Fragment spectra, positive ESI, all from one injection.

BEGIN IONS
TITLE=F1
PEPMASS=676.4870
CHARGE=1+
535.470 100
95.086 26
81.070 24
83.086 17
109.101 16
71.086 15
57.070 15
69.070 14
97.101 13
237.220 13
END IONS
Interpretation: Fragments are those of a phosphatidylethanolamine. Mass fits PE 31:1, C36H70NO8P, as [M+H]+. Sum composition; the individual chains are not resolved. Retention 21.8 min.
Peak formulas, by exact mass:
- m/z 57.070 C4H9+
- m/z 69.070 C5H9+
- m/z 71.086 C5H11+
- m/z 81.070 C6H9+
- m/z 83.086 C6H11+
- m/z 95.086 C7H11+
- m/z 97.101 C7H13+
- m/z 109.101 C8H13+
- m/z 237.220 C16H29O+
- m/z 535.470 C34H63O4+

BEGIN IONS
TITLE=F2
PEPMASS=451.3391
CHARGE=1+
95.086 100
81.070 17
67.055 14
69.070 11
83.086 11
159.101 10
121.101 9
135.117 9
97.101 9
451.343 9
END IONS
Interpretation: Composition C27H47O5+; not identified further. Possibly formed in the source. Retention 21.9 min.
Peak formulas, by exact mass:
- m/z 67.055 C5H7+
- m/z 69.070 C5H9+
- m/z 81.070 C6H9+
- m/z 83.086 C6H11+
- m/z 95.086 C7H11+
- m/z 97.101 C7H13+
- m/z 121.101 C9H13+
- m/z 135.117 C10H15+
- m/z 159.101 C8H15O3+
- m/z 451.343 precursor

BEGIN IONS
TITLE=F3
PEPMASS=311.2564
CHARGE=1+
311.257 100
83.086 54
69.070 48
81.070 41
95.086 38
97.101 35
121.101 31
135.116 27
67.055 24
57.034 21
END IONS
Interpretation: Composition C19H35O3+; not identified further. Possibly formed in the source. Retention 22.0 min.
Peak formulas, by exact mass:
- m/z 57.034 C3H5O+
- m/z 67.055 C5H7+
- m/z 69.070 C5H9+
- m/z 81.070 C6H9+
- m/z 83.086 C6H11+
- m/z 95.086 C7H11+
- m/z 97.101 C7H13+
- m/z 121.101 C9H13+
- m/z 135.116 C10H15+
- m/z 311.257 precursor

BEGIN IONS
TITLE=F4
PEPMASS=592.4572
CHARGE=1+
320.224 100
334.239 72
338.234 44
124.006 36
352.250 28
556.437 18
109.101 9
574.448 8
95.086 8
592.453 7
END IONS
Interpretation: C32H66NO6S+; most likely C32H65NO6S as [M+H]+. No structure assigned. Retention 22.0 min.
Possible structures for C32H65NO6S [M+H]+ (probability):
- CC(C)CCCCCCCCCCCC(O)C(CS(=O)(=O)O)NC(=O)C(O)CCCCCCCCCCC(C)C: 0.23
- CCCCCCCCCCCCCCC(O)C(CS(=O)(=O)O)NC(=O)C(O)CCCCCCCCCCCCC: 0.03
- none of these: 0.74
Peak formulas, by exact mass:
- m/z 95.086 C7H11+
- m/z 109.101 C8H13+
- m/z 124.006 C2H6NO3S+
- m/z 320.224 C16H34NO3S+
- m/z 334.239 C17H36NO3S+
- m/z 338.234 C16H36NO4S+
- m/z 352.250 C17H38NO4S+
- m/z 556.437 C32H62NO4S+ (2 H2O lost)
- m/z 574.448 C32H64NO5S+ (H2O lost)
- m/z 592.453 precursor

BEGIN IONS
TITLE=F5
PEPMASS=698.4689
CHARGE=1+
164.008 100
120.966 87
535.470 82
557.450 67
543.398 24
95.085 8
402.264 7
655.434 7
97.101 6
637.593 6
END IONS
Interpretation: Lipid PE 31:1 (C36H70NO8P, [M+Na]+); chains and positions are not fixed. Another ion of the same compound would help confirm this. Retention 21.9 min.
Peak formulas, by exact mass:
- m/z 95.085 C7H11+
- m/z 97.101 C7H13+
- m/z 164.008 C2H8NNaO4P+

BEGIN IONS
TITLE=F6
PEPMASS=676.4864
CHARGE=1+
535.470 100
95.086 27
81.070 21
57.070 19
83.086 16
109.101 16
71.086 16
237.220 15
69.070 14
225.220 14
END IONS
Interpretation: [M+H]+ of PE 31:1, C36H70NO8P (rule-based lipid annotation). Retention 22.0 min.
Peak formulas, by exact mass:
- m/z 57.070 C4H9+
- m/z 69.070 C5H9+
- m/z 71.086 C5H11+
- m/z 81.070 C6H9+
- m/z 83.086 C6H11+
- m/z 95.086 C7H11+
- m/z 109.101 C8H13+
- m/z 225.220 C15H29O+
- m/z 237.220 C16H29O+
- m/z 535.470 C34H63O4+

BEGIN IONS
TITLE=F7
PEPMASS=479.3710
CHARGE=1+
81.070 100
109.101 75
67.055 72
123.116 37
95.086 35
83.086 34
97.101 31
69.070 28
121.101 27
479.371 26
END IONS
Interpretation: Composition C29H51O5+; not identified further. Retention 21.9 min.
Peak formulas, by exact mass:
- m/z 67.055 C5H7+
- m/z 69.070 C5H9+
- m/z 81.070 C6H9+
- m/z 83.086 C6H11+
- m/z 95.086 C7H11+
- m/z 97.101 C7H13+
- m/z 109.101 C8H13+
- m/z 121.101 C9H13+
- m/z 123.116 C9H15+
- m/z 479.371 precursor

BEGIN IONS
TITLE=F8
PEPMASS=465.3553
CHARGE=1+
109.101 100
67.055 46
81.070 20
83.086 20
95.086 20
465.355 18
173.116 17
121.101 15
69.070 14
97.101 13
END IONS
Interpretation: Composition C28H49O5+; not identified further. Possibly formed in the source. Retention 22.0 min.
Peak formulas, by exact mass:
- m/z 67.055 C5H7+
- m/z 69.070 C5H9+
- m/z 81.070 C6H9+
- m/z 83.086 C6H11+
- m/z 95.086 C7H11+
- m/z 97.101 C7H13+
- m/z 109.101 C8H13+
- m/z 121.101 C9H13+
- m/z 173.116 C9H17O3+
- m/z 465.355 precursor

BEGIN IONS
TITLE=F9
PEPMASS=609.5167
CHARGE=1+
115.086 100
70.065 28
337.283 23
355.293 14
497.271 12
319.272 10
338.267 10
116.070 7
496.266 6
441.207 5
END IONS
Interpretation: C36H69N2O5+; most likely C36H68N2O5 as [M+H]+. No structure assigned. Likely class: Carboxylic acids and derivatives. Retention 22.1 min.
Possible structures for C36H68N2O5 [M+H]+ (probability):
- CCCCCCC=CCCCCCCCC(=O)OC(CCCCCCC)CCCCCCC(=O)NC(CCCN)C(=O)O: 0.15
- CCCCCC=CCCCCCCCC(=O)OC(CCCCCCCC)CCCCCCC(=O)NC(CCCN)C(=O)O: 0.04
- CCCCCCC=CCCCCCCCC(=O)OC(CCCCCCCCCCCC)CC(=O)NC(CCCN)C(=O)O (in silico): 0.04
- CCCCCCC=CCCCCCCCC(=O)OC(CCCCCCCC)CCCCCC(=O)NC(CCCN)C(=O)O (in silico): 0.03
- none of these: 0.74
Peak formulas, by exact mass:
- m/z 70.065 C4H8N+
- m/z 115.086 C5H11N2O+
- m/z 116.070 C5H10NO2+
- m/z 319.272 C20H35N2O+
- m/z 337.283 C20H37N2O2+
- m/z 338.267 C20H36NO3+
- m/z 355.293 C20H39N2O3+

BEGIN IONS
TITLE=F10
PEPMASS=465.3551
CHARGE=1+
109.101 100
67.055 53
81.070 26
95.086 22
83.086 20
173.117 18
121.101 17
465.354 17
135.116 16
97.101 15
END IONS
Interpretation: Composition C28H49O5+; not identified further. Possibly formed in the source. Retention 21.9 min.
Peak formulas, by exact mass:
- m/z 67.055 C5H7+
- m/z 81.070 C6H9+
- m/z 83.086 C6H11+
- m/z 95.086 C7H11+
- m/z 97.101 C7H13+
- m/z 109.101 C8H13+
- m/z 121.101 C9H13+
- m/z 135.116 C10H15+
- m/z 173.117 C9H17O3+
- m/z 465.354 precursor

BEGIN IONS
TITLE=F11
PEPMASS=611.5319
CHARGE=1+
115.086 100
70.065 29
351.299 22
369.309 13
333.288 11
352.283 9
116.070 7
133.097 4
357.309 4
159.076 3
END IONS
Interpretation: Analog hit: a known compound | CCCCCCCCCCCCCCC(=O)OC(CCCCCCC)CCCCCCC(=O)NC(CCCN)C(=O)O | [M+H]+ | delta +14.0157 | +CH2. Ion C36H71N2O5+, neutral C36H70N2O5. Likely change: one more CH2 (methylated form or homolog). The link is tentative. Retention 22.0 min.
Peak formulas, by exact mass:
- m/z 70.065 C4H8N+
- m/z 115.086 C5H11N2O+
- m/z 116.070 C5H10NO2+
- m/z 133.097 C5H13N2O2+
- m/z 159.076 C6H11N2O3+
- m/z 333.288 C21H37N2O+
- m/z 351.299 C21H39N2O2+
- m/z 352.283 C21H38NO3+
- m/z 357.309 C20H41N2O3+
- m/z 369.309 C21H41N2O3+

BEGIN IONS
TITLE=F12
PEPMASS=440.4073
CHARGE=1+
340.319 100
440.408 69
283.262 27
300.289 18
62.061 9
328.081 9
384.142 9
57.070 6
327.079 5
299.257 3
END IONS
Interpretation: C27H54NO3+; most likely C27H53NO3 as [M+H]+. No structure assigned. Retention 22.0 min.
Possible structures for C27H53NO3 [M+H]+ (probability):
- CCCCCCCCCCCCCCCC(=O)OCCN1C(C)(C)CC(O)CC1(C)C (in silico): 0.20
- none of these: 0.80
Peak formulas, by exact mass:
- m/z 57.070 C4H9+
- m/z 62.061 C2H8NO+
- m/z 283.262 C18H35O2+
- m/z 300.289 C18H38NO2+
- m/z 340.319 C21H42NO2+
- m/z 440.408 precursor

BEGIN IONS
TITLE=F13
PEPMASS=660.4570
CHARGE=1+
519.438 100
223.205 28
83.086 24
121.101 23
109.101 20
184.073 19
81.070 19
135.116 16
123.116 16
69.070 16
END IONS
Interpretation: Composition C35H67NO8P+; not identified further. Retention 22.0 min.
Peak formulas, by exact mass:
- m/z 69.070 C5H9+
- m/z 81.070 C6H9+
- m/z 83.086 C6H11+
- m/z 109.101 C8H13+
- m/z 121.101 C9H13+
- m/z 123.116 C9H15+
- m/z 135.116 C10H15+
- m/z 184.073 C5H15NO4P+
- m/z 223.205 C15H27O+
- m/z 519.438 C33H59O4+

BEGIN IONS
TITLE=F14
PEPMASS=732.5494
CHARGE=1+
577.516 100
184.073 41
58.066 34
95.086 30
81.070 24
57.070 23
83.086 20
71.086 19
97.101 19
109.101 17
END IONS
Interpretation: C40H79NO8P+; most likely C40H78NO8P as [M+H]+. No structure assigned. Likely class: Glycerophospholipids. Retention 21.9 min.
Possible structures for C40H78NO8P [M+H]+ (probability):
- PE-NMe(18:0/16:1(9Z)), CCCCCCC=CCCCCCCCC(=O)OC(COC(=O)CCCCCCCCCCCCCCCCC)COP(=O)(O)OCCNC: 0.19
- PE-NMe(16:1(9Z)/18:0), CCCCCCC=CCCCCCCCC(=O)OCC(COP(=O)(O)OCCNC)OC(=O)CCCCCCCCCCCCCCCCC: 0.16
- none of these: 0.65
Peak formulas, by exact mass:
- m/z 57.070 C4H9+
- m/z 58.066 C3H8N+
- m/z 71.086 C5H11+
- m/z 81.070 C6H9+
- m/z 83.086 C6H11+
- m/z 95.086 C7H11+
- m/z 97.101 C7H13+
- m/z 109.101 C8H13+
- m/z 184.073 C5H15NO4P+
- m/z 577.516 C37H69O4+

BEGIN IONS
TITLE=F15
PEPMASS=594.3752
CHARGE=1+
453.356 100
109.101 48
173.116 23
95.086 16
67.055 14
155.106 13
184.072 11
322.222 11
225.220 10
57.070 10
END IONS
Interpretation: Composition C29H57NO9P+; not identified further. Retention 21.9 min.
Peak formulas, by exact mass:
- m/z 57.070 C4H9+
- m/z 67.055 C5H7+
- m/z 95.086 C7H11+
- m/z 109.101 C8H13+
- m/z 155.106 C9H15O2+
- m/z 173.116 C9H17O3+
- m/z 184.072 C5H15NO4P+
- m/z 225.220 C15H29O+
- m/z 322.222 C15H32NO6+
- m/z 453.356 C27H49O5+

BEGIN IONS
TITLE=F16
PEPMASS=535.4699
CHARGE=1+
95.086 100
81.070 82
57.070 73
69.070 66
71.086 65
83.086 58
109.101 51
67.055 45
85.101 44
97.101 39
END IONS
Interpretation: Composition C34H63O4+; not identified further. Likely class: Glycerolipids. Retention 22.1 min.
Peak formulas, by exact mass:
- m/z 57.070 C4H9+
- m/z 67.055 C5H7+
- m/z 69.070 C5H9+
- m/z 71.086 C5H11+
- m/z 81.070 C6H9+
- m/z 83.086 C6H11+
- m/z 85.101 C6H13+
- m/z 95.086 C7H11+
- m/z 97.101 C7H13+
- m/z 109.101 C8H13+

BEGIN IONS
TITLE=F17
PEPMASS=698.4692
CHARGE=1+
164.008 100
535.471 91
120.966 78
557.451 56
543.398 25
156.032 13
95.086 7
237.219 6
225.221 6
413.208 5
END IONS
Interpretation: C36H70NNaO8P+; most likely C36H70NO8P as [M+Na]+. No structure assigned. Retention 22.0 min.
Peak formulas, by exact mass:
- m/z 95.086 C7H11+
- m/z 164.008 C2H8NNaO4P+
- m/z 225.221 C15H29O+
- m/z 237.219 C14H30NaO+
- m/z 557.451 C34H62NaO4+

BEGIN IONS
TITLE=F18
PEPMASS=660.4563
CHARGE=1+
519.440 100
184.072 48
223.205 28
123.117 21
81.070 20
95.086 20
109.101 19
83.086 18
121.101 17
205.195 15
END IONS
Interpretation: Composition C35H67NO8P+; not identified further. Retention 21.8 min.
Peak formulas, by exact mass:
- m/z 81.070 C6H9+
- m/z 83.086 C6H11+
- m/z 95.086 C7H11+
- m/z 109.101 C8H13+
- m/z 121.101 C9H13+
- m/z 123.117 C9H15+
- m/z 184.072 C5H15NO4P+
- m/z 205.195 C15H25+
- m/z 223.205 C15H27O+
- m/z 519.440 C33H59O4+

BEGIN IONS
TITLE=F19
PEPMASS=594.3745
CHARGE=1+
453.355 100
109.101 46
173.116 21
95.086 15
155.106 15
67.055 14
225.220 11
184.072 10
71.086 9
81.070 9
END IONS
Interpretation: Composition C29H57NO9P+; not identified further. Likely class: Glycerophospholipids. Retention 22.1 min.
Peak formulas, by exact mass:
- m/z 67.055 C5H7+
- m/z 71.086 C5H11+
- m/z 81.070 C6H9+
- m/z 95.086 C7H11+
- m/z 109.101 C8H13+
- m/z 155.106 C9H15O2+
- m/z 173.116 C9H17O3+
- m/z 184.072 C5H15NO4P+
- m/z 225.220 C15H29O+
- m/z 453.355 C27H49O5+

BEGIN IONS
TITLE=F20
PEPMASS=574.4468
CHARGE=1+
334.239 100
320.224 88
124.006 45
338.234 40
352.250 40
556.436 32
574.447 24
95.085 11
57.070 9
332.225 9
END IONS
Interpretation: Composition C32H64NO5S+; not identified further. Retention 21.9 min.
Peak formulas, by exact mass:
- m/z 57.070 C4H9+
- m/z 95.085 C7H11+
- m/z 124.006 C2H6NO3S+
- m/z 320.224 C16H34NO3S+
- m/z 332.225 C17H34NO3S+
- m/z 334.239 C17H36NO3S+
- m/z 338.234 C16H36NO4S+
- m/z 352.250 C17H38NO4S+
- m/z 574.447 precursor

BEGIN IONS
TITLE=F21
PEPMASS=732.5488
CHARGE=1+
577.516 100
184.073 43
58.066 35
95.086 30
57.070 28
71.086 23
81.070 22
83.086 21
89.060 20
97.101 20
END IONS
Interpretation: C40H79NO8P+; most likely C40H78NO8P as [M+H]+. No structure assigned. Likely class: Glycerophospholipids. Retention 22.0 min.
Possible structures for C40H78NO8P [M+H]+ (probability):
- PE-NMe(18:0/16:1(9Z)), CCCCCCC=CCCCCCCCC(=O)OC(COC(=O)CCCCCCCCCCCCCCCCC)COP(=O)(O)OCCNC: 0.19
- PE-NMe(16:1(9Z)/18:0), CCCCCCC=CCCCCCCCC(=O)OCC(COP(=O)(O)OCCNC)OC(=O)CCCCCCCCCCCCCCCCC: 0.16
- none of these: 0.65
Peak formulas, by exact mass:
- m/z 57.070 C4H9+
- m/z 58.066 C3H8N+
- m/z 71.086 C5H11+
- m/z 81.070 C6H9+
- m/z 83.086 C6H11+
- m/z 95.086 C7H11+
- m/z 97.101 C7H13+
- m/z 184.073 C5H15NO4P+
- m/z 577.516 C37H69O4+

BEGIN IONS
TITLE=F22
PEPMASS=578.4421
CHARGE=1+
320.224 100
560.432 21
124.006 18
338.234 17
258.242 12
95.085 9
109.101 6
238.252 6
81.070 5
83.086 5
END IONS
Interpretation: C31H64NO6S+; most likely C31H63NO6S as [M+H]+. No structure assigned. Retention 21.9 min.
Possible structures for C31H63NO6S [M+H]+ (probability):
- CCCCCCCCCCCCCC(O)C(=O)NC(CS(=O)(=O)O)C(O)CCCCCCCCCCCCC: 0.12
- CC(C)CCCCCCCCCCC(O)C(=O)NC(CS(=O)(=O)O)C(O)CCCCCCCCCCC(C)C (in silico): 0.08
- none of these: 0.80
Peak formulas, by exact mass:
- m/z 81.070 C6H9+
- m/z 83.086 C6H11+
- m/z 95.085 C7H11+
- m/z 109.101 C8H13+
- m/z 124.006 C2H6NO3S+
- m/z 238.252 C16H32N+
- m/z 258.242 C15H32NO2+
- m/z 320.224 C16H34NO3S+
- m/z 338.234 C16H36NO4S+
- m/z 560.432 C31H62NO5S+ (H2O lost)

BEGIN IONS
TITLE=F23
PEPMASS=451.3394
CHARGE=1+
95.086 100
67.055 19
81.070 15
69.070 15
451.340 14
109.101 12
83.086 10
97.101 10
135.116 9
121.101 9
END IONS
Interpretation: Composition C27H47O5+; not identified further. Possibly formed in the source. Retention 22.1 min.
Peak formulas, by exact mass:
- m/z 67.055 C5H7+
- m/z 69.070 C5H9+
- m/z 81.070 C6H9+
- m/z 83.086 C6H11+
- m/z 95.086 C7H11+
- m/z 97.101 C7H13+
- m/z 109.101 C8H13+
- m/z 121.101 C9H13+
- m/z 135.116 C10H15+
- m/z 451.340 precursor

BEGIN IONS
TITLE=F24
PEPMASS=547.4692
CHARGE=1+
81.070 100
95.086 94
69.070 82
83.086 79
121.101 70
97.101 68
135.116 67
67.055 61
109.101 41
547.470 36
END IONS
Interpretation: Composition C35H63O4+; not identified further. Likely class: Glycerolipids. Retention 21.9 min.
Peak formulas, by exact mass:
- m/z 67.055 C5H7+
- m/z 69.070 C5H9+
- m/z 81.070 C6H9+
- m/z 83.086 C6H11+
- m/z 95.086 C7H11+
- m/z 97.101 C7H13+
- m/z 109.101 C8H13+
- m/z 121.101 C9H13+
- m/z 135.116 C10H15+
- m/z 547.470 precursor

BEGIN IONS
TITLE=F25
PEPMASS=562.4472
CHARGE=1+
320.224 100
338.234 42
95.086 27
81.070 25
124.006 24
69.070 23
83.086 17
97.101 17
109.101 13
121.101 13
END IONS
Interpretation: C31H64NO5S+; most likely C31H63NO5S as [M+H]+. No structure assigned. Retention 21.9 min.
Possible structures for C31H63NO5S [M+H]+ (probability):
- 3-hydroxy-2-(pentadecanoylamino)hexadecane-1-sulfonic acid, CCCCCCCCCCCCCCC(=O)NC(CS(=O)(=O)O)C(O)CCCCCCCCCCCCC: 0.30
- none of these: 0.70
Peak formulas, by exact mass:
- m/z 69.070 C5H9+
- m/z 81.070 C6H9+
- m/z 83.086 C6H11+
- m/z 95.086 C7H11+
- m/z 97.101 C7H13+
- m/z 109.101 C8H13+
- m/z 121.101 C9H13+
- m/z 124.006 C2H6NO3S+
- m/z 320.224 C16H34NO3S+
- m/z 338.234 C16H36NO4S+

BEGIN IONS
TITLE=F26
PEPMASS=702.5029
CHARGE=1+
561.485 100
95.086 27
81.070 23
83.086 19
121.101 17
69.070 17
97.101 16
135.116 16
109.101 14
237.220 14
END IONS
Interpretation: Composition C38H73NO8P+; not identified further. Retention 21.9 min.
Peak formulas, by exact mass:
- m/z 69.070 C5H9+
- m/z 81.070 C6H9+
- m/z 83.086 C6H11+
- m/z 95.086 C7H11+
- m/z 97.101 C7H13+
- m/z 109.101 C8H13+
- m/z 121.101 C9H13+
- m/z 135.116 C10H15+
- m/z 237.220 C16H29O+
- m/z 561.485 C36H65O4+

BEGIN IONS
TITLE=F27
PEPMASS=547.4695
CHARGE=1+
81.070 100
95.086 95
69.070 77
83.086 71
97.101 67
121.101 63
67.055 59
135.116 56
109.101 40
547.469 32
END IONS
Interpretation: Composition C35H63O4+; not identified further. Retention 22.1 min.
Peak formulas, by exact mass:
- m/z 67.055 C5H7+
- m/z 69.070 C5H9+
- m/z 81.070 C6H9+
- m/z 83.086 C6H11+
- m/z 95.086 C7H11+
- m/z 97.101 C7H13+
- m/z 109.101 C8H13+
- m/z 121.101 C9H13+
- m/z 135.116 C10H15+
- m/z 547.469 precursor

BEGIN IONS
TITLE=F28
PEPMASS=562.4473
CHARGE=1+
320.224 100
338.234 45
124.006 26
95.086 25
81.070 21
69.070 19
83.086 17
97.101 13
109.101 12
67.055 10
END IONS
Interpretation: C31H64NO5S+; most likely C31H63NO5S as [M+H]+. No structure assigned. Likely class: Fatty Acyls. Retention 22.0 min.
Possible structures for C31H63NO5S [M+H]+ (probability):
- 3-hydroxy-2-(pentadecanoylamino)hexadecane-1-sulfonic acid, CCCCCCCCCCCCCCC(=O)NC(CS(=O)(=O)O)C(O)CCCCCCCCCCCCC: 0.30
- none of these: 0.70
Peak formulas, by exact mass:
- m/z 67.055 C5H7+
- m/z 69.070 C5H9+
- m/z 81.070 C6H9+
- m/z 83.086 C6H11+
- m/z 95.086 C7H11+
- m/z 97.101 C7H13+
- m/z 109.101 C8H13+
- m/z 124.006 C2H6NO3S+
- m/z 320.224 C16H34NO3S+
- m/z 338.234 C16H36NO4S+

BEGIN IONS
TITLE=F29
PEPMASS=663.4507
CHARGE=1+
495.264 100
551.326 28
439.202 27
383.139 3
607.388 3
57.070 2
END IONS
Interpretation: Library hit: Tris(2,4-di-tert-butylphenyl)phosphate; C42H63O4P; [M+H]+; CC(C)(C)c1ccc(OP(=O)(Oc2ccc(C(C)(C)C)cc2C(C)(C)C)Oc2ccc(C(C)(C)C)cc2C(C)(C)C)c(C(C)(C)C)c1. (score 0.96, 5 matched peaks). Retention 22.0 min.
Peak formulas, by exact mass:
- m/z 383.139 C22H24O4P+
- m/z 439.202 C26H32O4P+
- m/z 495.264 C30H40O4P+
- m/z 551.326 C34H48O4P+
- m/z 607.388 C38H56O4P+ (C4H8 lost)

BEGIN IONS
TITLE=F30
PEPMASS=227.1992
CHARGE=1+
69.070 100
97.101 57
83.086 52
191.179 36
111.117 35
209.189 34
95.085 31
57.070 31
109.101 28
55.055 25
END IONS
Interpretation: Composition C14H27O2+; not identified further. Retention 21.9 min.
Peak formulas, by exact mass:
- m/z 55.055 C4H7+
- m/z 57.070 C4H9+
- m/z 69.070 C5H9+
- m/z 83.086 C6H11+
- m/z 95.085 C7H11+
- m/z 97.101 C7H13+
- m/z 109.101 C8H13+
- m/z 111.117 C8H15+
- m/z 191.179 C14H23+ (2 H2O lost)
- m/z 209.189 C14H25O+ (H2O lost)

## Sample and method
Source: Pseudoalteromonas denitrificans
MS platform: Q Exactive Plus
Preparation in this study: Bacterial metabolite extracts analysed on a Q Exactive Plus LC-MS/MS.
Material: bacterial metabolite extract
Setting: Wadden Sea isolate
Project: microbeMASST submission MPI Bremen
Tags: Bacteria, Metabolite extract
